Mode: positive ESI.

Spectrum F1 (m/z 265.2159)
peak_mz:265.217; abundance:88; ion:C17H29O2+ (precursor)
peak_mz:247.206; abundance:13; ion:C17H27O+ loss of H2O
peak_mz:209.133; abundance:9
peak_mz:149.132; abundance:12; ion:C11H17+
peak_mz:149.096; abundance:8; ion:C10H13O+
peak_mz:137.132; abundance:13; ion:C10H17+
peak_mz:135.117; abundance:22; ion:C10H15+
peak_mz:133.101; abundance:13; ion:C10H13+
peak_mz:123.117; abundance:44; ion:C9H15+
peak_mz:121.101; abundance:24
peak_mz:109.101; abundance:67; ion:C8H13+
peak_mz:107.085; abundance:22; ion:C8H11+
peak_mz:95.085; abundance:82; ion:C7H11+
peak_mz:93.070; abundance:24; ion:C7H9+
peak_mz:83.086; abundance:11; ion:C6H11+
peak_mz:81.070; abundance:100; ion:C6H9+
peak_mz:79.054; abundance:11; ion:C6H7+
peak_mz:71.086; abundance:12; ion:C5H11+
peak_mz:69.070; abundance:17; ion:C5H9+
peak_mz:67.055; abundance:61; ion:C5H7+
peak_mz:57.070; abundance:9; ion:C4H9+
peak_mz:55.055; abundance:9; ion:C4H7+
Interpretation: Composition C17H29O2+; not identified further. It comes off at 385 s.

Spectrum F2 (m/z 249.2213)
peak_mz:249.221; abundance:100; ion:C17H29O+ (precursor)
peak_mz:231.211; abundance:11; ion:C17H27+ loss of H2O
peak_mz:165.127; abundance:14; ion:C11H17O+ loss of C6H12
peak_mz:151.112; abundance:47; ion:C10H15O+ loss of C7H14
peak_mz:133.101; abundance:17; ion:C10H13+
peak_mz:123.117; abundance:11; ion:C9H15+
peak_mz:121.101; abundance:16
peak_mz:109.101; abundance:19; ion:C8H13+
peak_mz:109.065; abundance:11; ion:C7H9O+
peak_mz:107.086; abundance:18; ion:C8H11+
peak_mz:105.070; abundance:14; ion:C8H9+
peak_mz:97.101; abundance:13; ion:C7H13+
peak_mz:95.086; abundance:26; ion:C7H11+
peak_mz:95.049; abundance:38; ion:C6H7O+
peak_mz:93.070; abundance:21; ion:C7H9+
peak_mz:83.049; abundance:17; ion:C5H7O+
peak_mz:81.070; abundance:41; ion:C6H9+
peak_mz:81.034; abundance:43; ion:C5H5O+
peak_mz:79.054; abundance:18; ion:C6H7+
peak_mz:69.070; abundance:36; ion:C5H9+
peak_mz:67.055; abundance:34; ion:C5H7+
peak_mz:55.055; abundance:18; ion:C4H7+
Interpretation: Composition C17H29O+; not identified further. It comes off at 395 s.

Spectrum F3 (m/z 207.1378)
peak_mz:207.138; abundance:36; ion:C13H19O2+ (precursor)
peak_mz:189.127; abundance:22; ion:C13H17O+ loss of H2O
peak_mz:171.117; abundance:18; ion:C13H15+ loss of 2 H2O
peak_mz:161.133; abundance:16; ion:C12H17+ loss of CH2O2
peak_mz:147.117; abundance:100; ion:C11H15+ loss of C2H4O2
peak_mz:147.081; abundance:4; ion:C10H11O+ loss of C3H8O
peak_mz:145.101; abundance:7; ion:C11H13+ loss of C2H6O2
peak_mz:133.101; abundance:6; ion:C10H13+ loss of C3H6O2
peak_mz:129.070; abundance:4; ion:C10H9+ loss of C3H10O2
peak_mz:119.086; abundance:10; ion:C9H11+ loss of C4H8O2
peak_mz:107.086; abundance:5; ion:C8H11+
peak_mz:105.070; abundance:11; ion:C8H9+
peak_mz:95.086; abundance:4; ion:C7H11+
peak_mz:93.070; abundance:13; ion:C7H9+
peak_mz:91.054; abundance:8; ion:C7H7+
peak_mz:81.070; abundance:7; ion:C6H9+
peak_mz:79.054; abundance:8; ion:C6H7+
peak_mz:67.055; abundance:6; ion:C5H7+
Interpretation: Composition C13H19O2+; not identified further. It comes off at 401 s.

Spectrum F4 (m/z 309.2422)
peak_mz:309.242; abundance:100; ion:C19H33O3+ (precursor)
peak_mz:277.216; abundance:31; ion:C18H29O2+ loss of CH4O
peak_mz:167.143; abundance:32; ion:C11H19O+
peak_mz:147.117; abundance:22; ion:C11H15+
peak_mz:135.117; abundance:20; ion:C10H15+
peak_mz:121.101; abundance:24
peak_mz:119.085; abundance:24; ion:C9H11+
peak_mz:111.080; abundance:20; ion:C7H11O+
peak_mz:109.101; abundance:25; ion:C8H13+
peak_mz:107.085; abundance:38; ion:C8H11+
peak_mz:105.070; abundance:24; ion:C8H9+
peak_mz:99.080; abundance:19; ion:C6H11O+
peak_mz:97.065; abundance:45; ion:C6H9O+
peak_mz:95.086; abundance:50; ion:C7H11+
peak_mz:93.070; abundance:73; ion:C7H9+
peak_mz:83.086; abundance:37; ion:C6H11+
peak_mz:81.070; abundance:52; ion:C6H9+
peak_mz:79.054; abundance:41; ion:C6H7+
peak_mz:71.086; abundance:22; ion:C5H11+
peak_mz:69.070; abundance:35; ion:C5H9+
peak_mz:67.055; abundance:49; ion:C5H7+
peak_mz:55.055; abundance:29; ion:C4H7+
Interpretation: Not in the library, but it fragments like FA 18:3;O offset by +14.0157 = +CH2. So [M+H]+ of C19H32O3. Suggests one more CH2 (methylated form or homolog). Treat the relationship as a lead only. It comes off at 392 s.

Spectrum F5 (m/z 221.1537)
peak_mz:221.154; abundance:100; ion:C14H21O2+ (precursor)
peak_mz:203.143; abundance:39; ion:C14H19O+ loss of H2O
peak_mz:185.132; abundance:38; ion:C14H17+ loss of 2 H2O
peak_mz:175.148; abundance:30; ion:C13H19+ loss of CH2O2
peak_mz:175.112; abundance:10; ion:C12H15O+ loss of C2H6O
peak_mz:161.132; abundance:67; ion:C12H17+ loss of C2H4O2
peak_mz:159.117; abundance:8; ion:C12H15+ loss of C2H6O2
peak_mz:147.117; abundance:10; ion:C11H15+ loss of C3H6O2
peak_mz:143.085; abundance:8; ion:C11H11+ loss of C3H10O2
peak_mz:133.101; abundance:14; ion:C10H13+ loss of C4H8O2
peak_mz:121.101; abundance:46
peak_mz:121.065; abundance:10; ion:C8H9O+
peak_mz:119.086; abundance:55; ion:C9H11+
peak_mz:107.086; abundance:22; ion:C8H11+
peak_mz:105.070; abundance:17; ion:C8H9+
peak_mz:95.085; abundance:17; ion:C7H11+
peak_mz:93.070; abundance:40; ion:C7H9+
peak_mz:91.054; abundance:13; ion:C7H7+
peak_mz:85.065; abundance:7
peak_mz:81.070; abundance:23; ion:C6H9+
peak_mz:79.054; abundance:17; ion:C6H7+
peak_mz:67.055; abundance:14; ion:C5H7+
Interpretation: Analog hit: Walleminone | C=C1CC(O)C(O)C(C)C(=O)CC2C1CC2(C)C | [M+H-H2O]+ | delta -14.0157 | -CH2. That gives C14H21O2+. The link is tentative. It comes off at 404 s.

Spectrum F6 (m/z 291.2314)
peak_mz:291.231; abundance:91; ion:C19H31O2+ (precursor)
peak_mz:273.185; abundance:51
peak_mz:151.112; abundance:95; ion:C10H15O+
peak_mz:147.117; abundance:50; ion:C11H15+
peak_mz:133.101; abundance:63; ion:C10H13+
peak_mz:131.085; abundance:41; ion:C10H11+
peak_mz:121.101; abundance:52
peak_mz:121.065; abundance:46; ion:C8H9O+
peak_mz:119.085; abundance:59; ion:C9H11+
peak_mz:107.085; abundance:58; ion:C8H11+
peak_mz:107.049; abundance:43; ion:C7H7O+
peak_mz:105.070; abundance:52; ion:C8H9+
peak_mz:95.085; abundance:54; ion:C7H11+
peak_mz:95.049; abundance:69; ion:C6H7O+
peak_mz:93.070; abundance:83; ion:C7H9+
peak_mz:91.054; abundance:41; ion:C7H7+
peak_mz:81.070; abundance:100; ion:C6H9+
peak_mz:81.034; abundance:51; ion:C5H5O+
peak_mz:79.054; abundance:55; ion:C6H7+
peak_mz:71.086; abundance:44; ion:C5H11+
peak_mz:69.070; abundance:60; ion:C5H9+
peak_mz:67.055; abundance:59; ion:C5H7+
Interpretation: Composition C19H31O2+; not identified further. It comes off at 386 s.

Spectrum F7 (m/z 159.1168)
peak_mz:159.117; abundance:100; ion:C12H15+ (precursor)
peak_mz:157.101; abundance:3
peak_mz:144.093; abundance:2
peak_mz:131.085; abundance:39; ion:C10H11+ loss of C2H4
peak_mz:117.070; abundance:43; ion:C9H9+ loss of C3H6
peak_mz:105.070; abundance:8; ion:C8H9+ loss of C4H6
peak_mz:93.070; abundance:3; ion:C7H9+ loss of C5H6
peak_mz:91.054; abundance:13; ion:C7H7+ loss of C5H8
peak_mz:81.070; abundance:7; ion:C6H9+ loss of C6H6
peak_mz:79.054; abundance:5; ion:C6H7+ loss of C6H8
peak_mz:67.055; abundance:4; ion:C5H7+ loss of C7H8
Interpretation: Composition C12H15+; not identified further. It comes off at 375 s.

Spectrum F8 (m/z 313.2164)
peak_mz:313.216; abundance:15; ion:C21H29O2+ (precursor)
peak_mz:281.190; abundance:5; ion:C20H25O+ loss of CH4O
peak_mz:253.195; abundance:100; ion:C19H25+ loss of C2H4O2
peak_mz:211.148; abundance:18; ion:C16H19+
peak_mz:197.132; abundance:6; ion:C15H17+
peak_mz:173.132; abundance:6; ion:C13H17+
peak_mz:159.117; abundance:9; ion:C12H15+
peak_mz:155.085; abundance:8; ion:C12H11+
Interpretation: Composition C21H29O2+; not identified further. Class: Prenol lipids. It comes off at 401 s.

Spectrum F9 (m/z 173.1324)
peak_mz:173.132; abundance:100; ion:C13H17+ (precursor)
peak_mz:145.101; abundance:11; ion:C11H13+ loss of C2H4
peak_mz:131.085; abundance:92; ion:C10H11+ loss of C3H6
peak_mz:117.070; abundance:8; ion:C9H9+ loss of C4H8
peak_mz:91.054; abundance:4; ion:C7H7+ loss of C6H10
Interpretation: Composition C13H17+; not identified further. It comes off at 379 s.

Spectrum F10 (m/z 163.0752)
peak_mz:163.075; abundance:23; ion:C10H11O2+ (precursor)
peak_mz:121.101; abundance:4
peak_mz:107.085; abundance:7; ion:C8H11+ loss of C2O2
peak_mz:105.034; abundance:100; ion:C7H5O+ loss of C3H6O
peak_mz:93.070; abundance:8; ion:C7H9+ loss of C3H2O2
peak_mz:79.054; abundance:5; ion:C6H7+ loss of C4H4O2
Interpretation: Composition C10H11O2+; not identified further. It comes off at 394 s.
Ranked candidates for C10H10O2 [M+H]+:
- Allyl benzoate, C=CCOC(=O)c1ccccc1, p=38%
- Benzoylacetone, CC(=O)CC(=O)c1ccccc1, p=10%
- cyclopropyl benzoate, O=C(OC1CC1)c1ccccc1, p=6%
- something else, p=46%

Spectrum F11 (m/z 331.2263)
peak_mz:331.226; abundance:100; ion:C21H31O3+ (precursor)
peak_mz:313.216; abundance:10; ion:C21H29O2+ loss of H2O
peak_mz:285.221; abundance:38; ion:C20H29O+ loss of CH2O2
peak_mz:285.185; abundance:14; ion:C19H25O2+ loss of C2H6O
peak_mz:267.210; abundance:13; ion:C20H27+ loss of CH2O2 + H2O
peak_mz:229.158; abundance:10; ion:C16H21O+
peak_mz:203.106; abundance:19; ion:C13H15O2+
peak_mz:189.127; abundance:17; ion:C13H17O+
peak_mz:161.132; abundance:9; ion:C12H17+
peak_mz:159.117; abundance:11; ion:C12H15+
peak_mz:147.117; abundance:8; ion:C11H15+
peak_mz:145.101; abundance:12; ion:C11H13+
peak_mz:135.117; abundance:9; ion:C10H15+
peak_mz:133.101; abundance:11; ion:C10H13+
peak_mz:121.101; abundance:10
peak_mz:119.086; abundance:9; ion:C9H11+
peak_mz:109.101; abundance:15; ion:C8H13+
peak_mz:107.085; abundance:10; ion:C8H11+
peak_mz:105.070; abundance:9; ion:C8H9+
peak_mz:95.085; abundance:12; ion:C7H11+
peak_mz:93.070; abundance:14; ion:C7H9+
peak_mz:81.070; abundance:12; ion:C6H9+
Interpretation: Likely formula C21H30O3 ([M+H]+, ion C21H31O3+). Class: Prenol lipids. It comes off at 398 s.

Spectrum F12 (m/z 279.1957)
peak_mz:279.196; abundance:37; ion:C17H27O3+ (precursor)
peak_mz:173.132; abundance:9; ion:C13H17+
peak_mz:159.117; abundance:5; ion:C12H15+
peak_mz:151.148; abundance:6; ion:C11H19+
peak_mz:149.132; abundance:7; ion:C11H17+
peak_mz:137.132; abundance:16; ion:C10H17+
peak_mz:135.117; abundance:10; ion:C10H15+
peak_mz:131.085; abundance:6; ion:C10H11+
peak_mz:123.117; abundance:21; ion:C9H15+
peak_mz:121.101; abundance:11
peak_mz:109.101; abundance:35; ion:C8H13+
peak_mz:107.085; abundance:10; ion:C8H11+
peak_mz:97.101; abundance:4; ion:C7H13+
peak_mz:95.085; abundance:88; ion:C7H11+
peak_mz:93.070; abundance:11; ion:C7H9+
peak_mz:83.086; abundance:6; ion:C6H11+
peak_mz:81.070; abundance:100; ion:C6H9+
peak_mz:79.054; abundance:6; ion:C6H7+
peak_mz:69.070; abundance:12; ion:C5H9+
peak_mz:67.055; abundance:75; ion:C5H7+
peak_mz:57.070; abundance:5; ion:C4H9+
peak_mz:55.055; abundance:5; ion:C4H7+
Interpretation: Composition C17H27O3+; not identified further. It comes off at 389 s.

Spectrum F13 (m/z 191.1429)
peak_mz:191.143; abundance:100; ion:C13H19O+ (precursor)
peak_mz:173.132; abundance:3; ion:C13H17+ loss of H2O
peak_mz:149.132; abundance:3; ion:C11H17+ loss of C2H2O
peak_mz:149.096; abundance:3; ion:C10H13O+ loss of C3H6
peak_mz:145.101; abundance:4; ion:C11H13+ loss of C2H6O
peak_mz:135.117; abundance:6; ion:C10H15+ loss of C3H4O
peak_mz:135.080; abundance:10; ion:C9H11O+ loss of C4H8
peak_mz:131.085; abundance:9; ion:C10H11+ loss of C3H8O
peak_mz:121.101; abundance:7
peak_mz:121.065; abundance:5; ion:C8H9O+ loss of C5H10
peak_mz:117.070; abundance:8; ion:C9H9+ loss of C4H10O
peak_mz:109.101; abundance:3; ion:C8H13+ loss of C5H6O
peak_mz:107.085; abundance:7; ion:C8H11+ loss of C5H8O
peak_mz:107.049; abundance:4; ion:C7H7O+ loss of C6H12
peak_mz:105.070; abundance:3; ion:C8H9+ loss of C5H10O
peak_mz:95.085; abundance:6; ion:C7H11+ loss of C6H8O
peak_mz:93.070; abundance:10; ion:C7H9+ loss of C6H10O
peak_mz:91.054; abundance:10; ion:C7H7+
peak_mz:81.070; abundance:3; ion:C6H9+
peak_mz:79.054; abundance:6; ion:C6H7+
peak_mz:71.086; abundance:5
peak_mz:69.070; abundance:3; ion:C5H9+
Interpretation: Level 3: related to the [M+H-2H2O]+ ion of Dihydrojasmonic Acid, CCCCCC1C(=O)CCC1CC(=O)O, with +CH2 (+14.0157 Da). That gives C13H19O+. Probably one more CH2 (methylated form or homolog); the site is not known. The link is tentative. It comes off at 376 s.

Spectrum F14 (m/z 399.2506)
peak_mz:399.253; abundance:6; ion:C18H40O7P+ (precursor)
peak_mz:299.162; abundance:29; ion:C12H28O6P+
peak_mz:263.088; abundance:8
peak_mz:199.073; abundance:100; ion:C6H16O5P+
peak_mz:143.010; abundance:12; ion:C2H8O5P+
peak_mz:125.096; abundance:7; ion:C8H13O+
peak_mz:125.000; abundance:6; ion:C2H6O4P+
peak_mz:119.086; abundance:8; ion:C9H11+
peak_mz:109.101; abundance:6; ion:C8H13+
peak_mz:107.086; abundance:5; ion:C8H11+
peak_mz:101.096; abundance:49; ion:C6H13O+
peak_mz:98.984; abundance:14; ion:H4O4P+
peak_mz:97.101; abundance:6; ion:C7H13+
peak_mz:95.085; abundance:9; ion:C7H11+
peak_mz:93.070; abundance:4; ion:C7H9+
peak_mz:83.086; abundance:39; ion:C6H11+
peak_mz:81.070; abundance:7; ion:C6H9+
peak_mz:67.055; abundance:7; ion:C5H7+
peak_mz:59.050; abundance:8; ion:C3H7O+
peak_mz:57.070; abundance:74; ion:C4H9+
peak_mz:55.055; abundance:36; ion:C4H7+
Interpretation: Tri(butoxyethyl)phosphate, CCCCOCCOP(=O)(OCCOCCCC)OCCOCCCC; C18H39O7P, [M+H]+. No standard was run. Class: Organic phosphoric acids and derivatives. It comes off at 396 s.
Ranked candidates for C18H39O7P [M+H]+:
- Tri(butoxyethyl)phosphate, CCCCOCCOP(=O)(OCCOCCCC)OCCOCCCC, p=95%
- something else, p=5%

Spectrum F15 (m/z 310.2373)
peak_mz:310.239; abundance:19; ion:C18H32NO3+ (precursor)
peak_mz:292.227; abundance:96; ion:C18H30NO2+ loss of H2O
peak_mz:292.198; abundance:16
peak_mz:274.216; abundance:20; ion:C18H28NO+ loss of 2 H2O
peak_mz:222.149; abundance:56; ion:C13H20NO2+ loss of C5H12O
peak_mz:204.138; abundance:43
peak_mz:186.127; abundance:17
peak_mz:176.143; abundance:43; ion:C12H18N+
peak_mz:159.117; abundance:21; ion:C12H15+
peak_mz:150.128; abundance:100; ion:C10H16N+
peak_mz:120.081; abundance:17; ion:C8H10N+
peak_mz:117.070; abundance:23; ion:C9H9+
peak_mz:107.085; abundance:16; ion:C8H11+
peak_mz:106.065; abundance:17; ion:C7H8N+
peak_mz:95.086; abundance:27; ion:C7H11+
peak_mz:93.070; abundance:27; ion:C7H9+
peak_mz:83.086; abundance:30; ion:C6H11+
peak_mz:81.070; abundance:43; ion:C6H9+
peak_mz:79.054; abundance:22; ion:C6H7+
peak_mz:69.070; abundance:18; ion:C5H9+
peak_mz:67.055; abundance:48; ion:C5H7+
peak_mz:55.055; abundance:19; ion:C4H7+
Interpretation: Likely formula C18H31NO3 ([M+H]+, ion C18H32NO3+). It comes off at 374 s.
Ranked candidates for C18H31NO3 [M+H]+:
- 8-(3-hydroxyimino-2-pentylcyclopenten-1-yl)octanoic acid, CCCCCC1=C(CCCCCCCC(=O)O)CCC1=NO, p=31%
- something else, p=69%

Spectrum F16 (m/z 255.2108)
peak_mz:255.211; abundance:100; ion:C19H27+ (precursor)
peak_mz:213.164; abundance:8; ion:C16H21+ loss of C3H6
peak_mz:199.148; abundance:25; ion:C15H19+ loss of C4H8
peak_mz:185.132; abundance:25; ion:C14H17+ loss of C5H10
peak_mz:173.132; abundance:43; ion:C13H17+ loss of C6H10
peak_mz:171.117; abundance:10; ion:C13H15+ loss of C6H12
peak_mz:159.117; abundance:20; ion:C12H15+ loss of C7H12
peak_mz:157.101; abundance:9; ion:C12H13+ loss of C7H14
peak_mz:147.117; abundance:8; ion:C11H15+
peak_mz:145.101; abundance:8; ion:C11H13+
peak_mz:143.085; abundance:9; ion:C11H11+
peak_mz:133.101; abundance:17; ion:C10H13+
peak_mz:131.085; abundance:20; ion:C10H11+
peak_mz:129.070; abundance:4; ion:C10H9+
peak_mz:117.070; abundance:6; ion:C9H9+
peak_mz:109.101; abundance:19; ion:C8H13+
peak_mz:107.085; abundance:4; ion:C8H11+
peak_mz:105.070; abundance:5; ion:C8H9+
peak_mz:95.085; abundance:10; ion:C7H11+
peak_mz:93.070; abundance:4; ion:C7H9+
peak_mz:83.086; abundance:4; ion:C6H11+
peak_mz:81.070; abundance:6; ion:C6H9+
Interpretation: Composition C19H27+; not identified further. It comes off at 377 s.

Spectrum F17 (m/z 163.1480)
peak_mz:163.148; abundance:100; ion:C12H19+ (precursor)
peak_mz:145.101; abundance:4
peak_mz:135.117; abundance:14; ion:C10H15+ loss of C2H4
peak_mz:121.101; abundance:25
peak_mz:107.085; abundance:70; ion:C8H11+ loss of C4H8
peak_mz:107.049; abundance:3
peak_mz:95.085; abundance:16; ion:C7H11+ loss of C5H8
peak_mz:93.070; abundance:26; ion:C7H9+ loss of C5H10
peak_mz:91.054; abundance:3; ion:C7H7+ loss of C5H12
peak_mz:83.086; abundance:4; ion:C6H11+ loss of C6H8
peak_mz:81.070; abundance:17; ion:C6H9+ loss of C6H10
peak_mz:79.054; abundance:7; ion:C6H7+ loss of C6H12
peak_mz:69.070; abundance:16; ion:C5H9+ loss of C7H10
Interpretation: Composition C12H19+; not identified further. It comes off at 379 s.

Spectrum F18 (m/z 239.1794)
peak_mz:239.179; abundance:100; ion:C18H23+ (precursor)
peak_mz:211.148; abundance:3; ion:C16H19+ loss of C2H4
peak_mz:197.132; abundance:13; ion:C15H17+ loss of C3H6
peak_mz:183.117; abundance:40; ion:C14H15+ loss of C4H8
peak_mz:171.117; abundance:4; ion:C13H15+ loss of C5H8
peak_mz:169.101; abundance:60; ion:C13H13+ loss of C5H10
peak_mz:168.093; abundance:3
peak_mz:157.101; abundance:3; ion:C12H13+ loss of C6H10
peak_mz:155.085; abundance:23; ion:C12H11+ loss of C6H12
peak_mz:143.085; abundance:3; ion:C11H11+ loss of C7H12
peak_mz:141.070; abundance:25; ion:C11H9+ loss of C7H14
peak_mz:131.086; abundance:3; ion:C10H11+
peak_mz:129.070; abundance:5; ion:C10H9+
peak_mz:117.070; abundance:5; ion:C9H9+
peak_mz:115.054; abundance:4; ion:C9H7+
peak_mz:105.034; abundance:3
peak_mz:91.054; abundance:3; ion:C7H7+
peak_mz:81.070; abundance:3; ion:C6H9+
peak_mz:71.086; abundance:3; ion:C5H11+
peak_mz:67.054; abundance:4; ion:C5H7+
peak_mz:57.070; abundance:3; ion:C4H9+
Interpretation: Composition C18H23+; not identified further. It comes off at 376 s.

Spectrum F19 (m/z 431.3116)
peak_mz:413.302; abundance:30; ion:C22H41N2O5+ loss of H2O
peak_mz:395.291; abundance:13; ion:C22H39N2O4+ loss of 2 H2O
peak_mz:326.268; abundance:21; ion:C19H36NO3+
peak_mz:298.274; abundance:17; ion:C18H36NO2+
peak_mz:295.115; abundance:9
peak_mz:280.263; abundance:13; ion:C18H34NO+
peak_mz:163.072; abundance:10; ion:C5H11N2O4+
peak_mz:145.061; abundance:100; ion:C5H9N2O3+
peak_mz:135.117; abundance:5; ion:C10H15+
peak_mz:121.101; abundance:7
peak_mz:116.034; abundance:10; ion:C4H6NO3+
peak_mz:109.101; abundance:8; ion:C8H13+
peak_mz:106.050; abundance:39; ion:C3H8NO3+
peak_mz:97.101; abundance:8; ion:C7H13+
peak_mz:95.085; abundance:15; ion:C7H11+
peak_mz:93.070; abundance:6; ion:C7H9+
peak_mz:83.086; abundance:5; ion:C6H11+
peak_mz:81.070; abundance:7; ion:C6H9+
peak_mz:71.086; abundance:12; ion:C5H11+
peak_mz:69.070; abundance:7; ion:C5H9+
peak_mz:60.045; abundance:8; ion:C2H6NO+
peak_mz:57.070; abundance:6; ion:C4H9+
Interpretation: Likely formula C22H42N2O6 ([M+H]+, ion C22H43N2O6+). Class: Carboxylic acids and derivatives. It comes off at 381 s.
Ranked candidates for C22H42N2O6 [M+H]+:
- N-3-hydroxy-13-methyl-hexadecanoyl glycyl-serine, CC(C)CCCCCCCCCCCC(O)CC(=O)NCC(=O)NC(CO)C(=O)O, p=30%
- CCCCCCCCCCCCCCC(O)CC(=O)NCC(=O)NC(CO)C(=O)O (in silico), p=3%
- CCCC(C)CCCCCCCCCC(O)CC(=O)NCC(=O)NC(CO)C(=O)O, p=3%
- something else, p=64%

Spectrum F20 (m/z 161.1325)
peak_mz:161.132; abundance:100; ion:C12H17+ (precursor)
peak_mz:143.086; abundance:8
peak_mz:133.101; abundance:31; ion:C10H13+ loss of C2H4
peak_mz:133.064; abundance:5
peak_mz:119.085; abundance:46; ion:C9H11+ loss of C3H6
peak_mz:117.070; abundance:19; ion:C9H9+ loss of C3H8
peak_mz:105.070; abundance:92; ion:C8H9+ loss of C4H8
peak_mz:95.085; abundance:4; ion:C7H11+ loss of C5H6
peak_mz:93.070; abundance:9; ion:C7H9+ loss of C5H8
peak_mz:91.054; abundance:64; ion:C7H7+ loss of C5H10
peak_mz:81.070; abundance:11; ion:C6H9+ loss of C6H8
peak_mz:79.054; abundance:11; ion:C6H7+ loss of C6H10
peak_mz:67.055; abundance:6; ion:C5H7+ loss of C7H10
Interpretation: Composition C12H17+; not identified further. It comes off at 403 s.

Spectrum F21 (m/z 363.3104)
peak_mz:289.177; abundance:20
peak_mz:195.122; abundance:13; ion:C8H19O5+
peak_mz:177.112; abundance:5
peak_mz:153.052; abundance:5
peak_mz:133.101; abundance:4
peak_mz:133.086; abundance:30
peak_mz:107.070; abundance:7; ion:C4H11O3+
peak_mz:105.070; abundance:4
peak_mz:97.101; abundance:4; ion:C7H13+
peak_mz:95.085; abundance:5
peak_mz:89.060; abundance:100
peak_mz:85.101; abundance:20; ion:C6H13+
peak_mz:83.086; abundance:5; ion:C6H11+
peak_mz:81.070; abundance:5
peak_mz:73.065; abundance:5; ion:C4H9O+
peak_mz:71.086; abundance:31; ion:C5H11+
peak_mz:69.070; abundance:5; ion:C5H9+
peak_mz:57.070; abundance:35; ion:C4H9+
Interpretation: Formula C20H42O5, ion [M+H]+. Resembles 3,6,9,12-Tetraoxatetracosan-1-ol (CCCCCCCCCCCCOCCOCCOCCOCCO) but not peak for peak; possibly an isomer. The spectrum does not place double bonds or branches. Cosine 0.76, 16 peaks. It comes off at 385 s.

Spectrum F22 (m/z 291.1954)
peak_mz:291.195; abundance:100; ion:C18H27O3+ (precursor)
peak_mz:273.185; abundance:30; ion:C18H25O2+ loss of H2O
peak_mz:175.112; abundance:18; ion:C12H15O+
peak_mz:163.112; abundance:18; ion:C11H15O+
peak_mz:149.096; abundance:22; ion:C10H13O+
peak_mz:135.117; abundance:19; ion:C10H15+
peak_mz:135.080; abundance:23; ion:C9H11O+
peak_mz:133.101; abundance:23; ion:C10H13+
peak_mz:121.101; abundance:31
peak_mz:119.086; abundance:25; ion:C9H11+
peak_mz:109.101; abundance:22; ion:C8H13+
peak_mz:107.085; abundance:38; ion:C8H11+
peak_mz:107.049; abundance:30; ion:C7H7O+
peak_mz:105.070; abundance:26; ion:C8H9+
peak_mz:95.086; abundance:38; ion:C7H11+
peak_mz:93.070; abundance:47; ion:C7H9+
peak_mz:91.054; abundance:18; ion:C7H7+
peak_mz:81.070; abundance:36; ion:C6H9+
peak_mz:79.054; abundance:22; ion:C6H7+
peak_mz:71.086; abundance:23
peak_mz:69.070; abundance:19; ion:C5H9+
peak_mz:67.055; abundance:25; ion:C5H7+
Interpretation: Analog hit: FA 18:3;O2 | [M+H-H2O]+ | delta -2.0157 | -H2. Ion formula C18H27O3+. The scaffold is a hypothesis. It comes off at 408 s.

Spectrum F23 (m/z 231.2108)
peak_mz:231.211; abundance:100; ion:C17H27+ (precursor)
peak_mz:189.164; abundance:7; ion:C14H21+ loss of C3H6
peak_mz:175.148; abundance:15; ion:C13H19+ loss of C4H8
peak_mz:161.132; abundance:29; ion:C12H17+ loss of C5H10
peak_mz:149.132; abundance:19; ion:C11H17+ loss of C6H10
peak_mz:147.117; abundance:29; ion:C11H15+ loss of C6H12
peak_mz:135.117; abundance:17; ion:C10H15+ loss of C7H12
peak_mz:133.101; abundance:28; ion:C10H13+ loss of C7H14
peak_mz:123.117; abundance:5; ion:C9H15+
peak_mz:121.101; abundance:16
peak_mz:119.085; abundance:18; ion:C9H11+
peak_mz:109.101; abundance:10; ion:C8H13+
peak_mz:107.085; abundance:13; ion:C8H11+
peak_mz:105.070; abundance:17; ion:C8H9+
peak_mz:95.086; abundance:19; ion:C7H11+
peak_mz:93.070; abundance:24; ion:C7H9+
peak_mz:91.054; abundance:18; ion:C7H7+
peak_mz:81.070; abundance:20; ion:C6H9+
peak_mz:79.054; abundance:13; ion:C6H7+
peak_mz:69.070; abundance:6; ion:C5H9+
peak_mz:67.055; abundance:14; ion:C5H7+
peak_mz:55.055; abundance:5; ion:C4H7+
Interpretation: Composition C17H27+; not identified further. It comes off at 396 s.

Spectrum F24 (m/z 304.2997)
peak_mz:304.300; abundance:100; ion:C21H38N+ (precursor)
peak_mz:212.237; abundance:32; ion:C14H30N+ loss of C7H8
peak_mz:91.054; abundance:63; ion:C7H7+
peak_mz:58.066; abundance:20; ion:C3H8N+
Interpretation: [M]+ of C21H38N: Benzododecinium, CCCCCCCCCCCC[N+](C)(C)Cc1ccccc1, or an isomer much like it. Class: Benzene and substituted derivatives. It comes off at 381 s.
Ranked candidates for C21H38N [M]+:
- Benzododecinium, CCCCCCCCCCCC[N+](C)(C)Cc1ccccc1, p=97%
- something else, p=3%

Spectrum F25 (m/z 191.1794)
peak_mz:191.179; abundance:100; ion:C14H23+ (precursor)
peak_mz:173.132; abundance:6
peak_mz:173.096; abundance:13
peak_mz:163.112; abundance:8
peak_mz:149.133; abundance:27; ion:C11H17+ loss of C3H6
peak_mz:145.101; abundance:11
peak_mz:135.117; abundance:57; ion:C10H15+ loss of C4H8
peak_mz:131.085; abundance:15
peak_mz:121.101; abundance:45
peak_mz:121.065; abundance:9
peak_mz:109.101; abundance:38; ion:C8H13+ loss of C6H10
peak_mz:107.085; abundance:28; ion:C8H11+ loss of C6H12
peak_mz:107.049; abundance:10
peak_mz:97.101; abundance:6; ion:C7H13+ loss of C7H10
peak_mz:95.086; abundance:39; ion:C7H11+ loss of C7H12
peak_mz:93.070; abundance:19; ion:C7H9+ loss of C7H14
peak_mz:91.054; abundance:6; ion:C7H7+
peak_mz:83.086; abundance:8; ion:C6H11+
peak_mz:81.070; abundance:10; ion:C6H9+
peak_mz:79.054; abundance:7; ion:C6H7+
peak_mz:69.070; abundance:12; ion:C5H9+
peak_mz:67.055; abundance:6; ion:C5H7+
Interpretation: Composition C14H23+; not identified further. It comes off at 399 s.

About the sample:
Source given for the study: environmental samples
Mass spectrometer: Q Exactive
Method: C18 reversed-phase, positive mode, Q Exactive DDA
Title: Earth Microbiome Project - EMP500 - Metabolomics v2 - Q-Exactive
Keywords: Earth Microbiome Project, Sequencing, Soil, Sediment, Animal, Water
